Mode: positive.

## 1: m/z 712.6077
712.608 999 precursor
694.594 27 C42H80NO6+
676.584 8
502.410 100 C28H56NO6+
488.394 45 C27H54NO6+
484.399 15 C28H54NO5+
474.378 218 C26H52NO6+
470.383 13 C27H52NO5+
460.363 76 C25H50NO6+
456.368 42 C26H50NO5+
446.347 40 C24H48NO6+
442.352 16 C25H48NO5+
428.337 13 C24H46NO5+
236.149 38 C10H22NO5+
144.102 8
Identity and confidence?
Fragments are those of a DGTS or DGTA betaine lipid. Mass fits DGTS 32:0, C42H81NO7, as [M+H]+. RT = 21.3 min

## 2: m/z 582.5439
582.545 936 precursor
564.534 999 C36H70NO3+
546.524 116 C36H68NO2+
342.301 17
340.283 23
324.325 150 C21H42NO+
310.309 23
306.315 102 C21H40N+
300.289 461 C18H38NO2+
296.294 28
292.300 17
284.295 22
282.279 620 C18H36NO+
270.279 22
266.284 18
265.252 176 C18H33O+
264.268 365 C18H34N+
258.242 77 C15H32NO2+
252.268 96 C17H34N+
247.241 16
135.116 30
123.116 16
121.101 29
111.116 17
109.101 25
97.101 25
95.085 32
90.054 17
What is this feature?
The ion is C36H72NO4+. Class: Sphingolipids. RT = 21.4 min

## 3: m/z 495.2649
495.266 784 precursor
440.206 168
439.203 999 C26H32O4P+
384.144 72
383.140 526 C22H24O4P+
328.082 11
327.078 112 C18H16O4P+
Identity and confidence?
The ion is C30H40O4P+. Class: Organic phosphoric acids and derivatives. RT = 21.5 min

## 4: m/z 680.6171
680.612 345 precursor
662.607 999 C42H80NO4+
644.596 330 C42H78NO3+
626.585 114 C42H76NO2+
468.403 66 C28H54NO4+
384.383 96 C24H50NO2+
316.284 54 C18H38NO3+
314.269 72 C18H36NO3+
298.274 263 C18H36NO2+
296.258 253 C18H34NO2+
280.263 498 C18H34NO+
279.231 44 C18H31O2+
278.247 435 C18H32NO+
263.236 97 C18H31O+
262.252 464 C18H32N+
261.221 302 C18H29O+
260.237 309 C18H30N+
250.252 57 C17H32N+
245.226 68 C18H29+
243.210 78 C18H27+
135.117 60 C10H15+
133.101 60 C10H13+
123.116 57 C9H15+
121.101 83 C9H13+
119.085 63 C9H11+
109.101 85 C8H13+
97.101 57 C7H13+
95.085 115 C7H11+
What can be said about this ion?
C42H82NO5+; most likely C42H81NO5 as [M+H]+. No structure assigned. RT = 22.5 min

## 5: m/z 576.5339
576.536 999 precursor
558.524 300 C37H68NO2+
530.529 34
340.393 62 C23H50N+
338.305 342 C21H40NO2+
324.289 921 C20H38NO2+
320.294 27
307.263 224 C20H35O2+
306.279 431 C20H36NO+
295.263 455 C19H35O2+
289.252 45 C20H33O+
288.268 41 C20H34N+
279.268 32
270.279 73 C17H36NO+
264.240 29
263.237 68 C18H31O+
239.237 39 C16H31O+
221.226 36
151.148 29
149.132 32
137.132 46 C10H17+
135.117 41 C10H15+
123.117 97 C9H15+
121.101 44 C9H13+
111.116 32
109.101 157 C8H13+
97.101 61 C7H13+
95.085 189 C7H11+
Annotation?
Best ion formula, uncertain: C37H70NO3+. RT = 22.7 min

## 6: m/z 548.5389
548.539 28 precursor
530.530 18
310.310 34
296.294 11
292.299 195 C20H38N+
284.294 21
282.279 183 C18H36NO+
280.299 25
278.284 59 C19H36N+
264.268 999 C18H34N+
254.248 47 C16H32NO+
252.268 118 C17H34N+
250.253 13
236.237 271 C16H30N+
224.237 29
135.117 11
121.101 11
95.085 11
What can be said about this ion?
Head-group and chain ions give ceramide: Cer 18:1;O2/18:0, C36H71NO3, [M+H-H2O]+. RT = 22.7 min

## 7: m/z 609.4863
609.487 999 precursor
591.475 338 C40H63O3+
591.259 30
563.484 95 C39H63O2+
549.240 91
429.371 36 C29H49O2+
427.356 442 C29H47O2+
343.190 400 C21H27O4+
331.189 154 C20H27O4+
329.174 87 C20H25O4+
325.179 127 C21H25O3+
313.179 119 C20H25O3+
311.164 43 C20H23O3+
297.186 44 C20H25O2+
287.199 43 C19H27O2+
285.185 32 C19H25O2+
273.111 36 C16H17O4+
261.112 43 C15H17O4+
259.096 34 C15H15O4+
247.096 86 C14H15O4+
231.137 78 C15H19O2+
217.122 145 C14H17O2+
203.106 199 C13H15O2+
181.122 92 C11H17O2+
165.091 200 C10H13O2+
111.117 59 C8H15+
97.101 53 C7H13+
95.085 30 C7H11+
Best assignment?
The ion is C40H65O4+. Class: Prenol lipids. RT = 22.8 min

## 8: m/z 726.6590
726.659 999 precursor
475.418 71
474.415 662 C27H56NO5+
470.384 11
162.112 11
144.102 10
Which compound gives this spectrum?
The ion is C44H88NO6+. RT = 23.1 min

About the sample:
Source given for the study: soil microbial community
Mass spectrometer: LTQ Orbitrap Velos Pro
This injection: material: arid grassland soil; method: LC-MS/MS positive mode, reversed-phase lipidomics; time: 10 min after wet-up; treatment: rewetting with water to 19% gravimetric water
Study: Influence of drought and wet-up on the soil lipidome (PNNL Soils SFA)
Keywords: soil lipidomics, drought, wet-up
MassIVE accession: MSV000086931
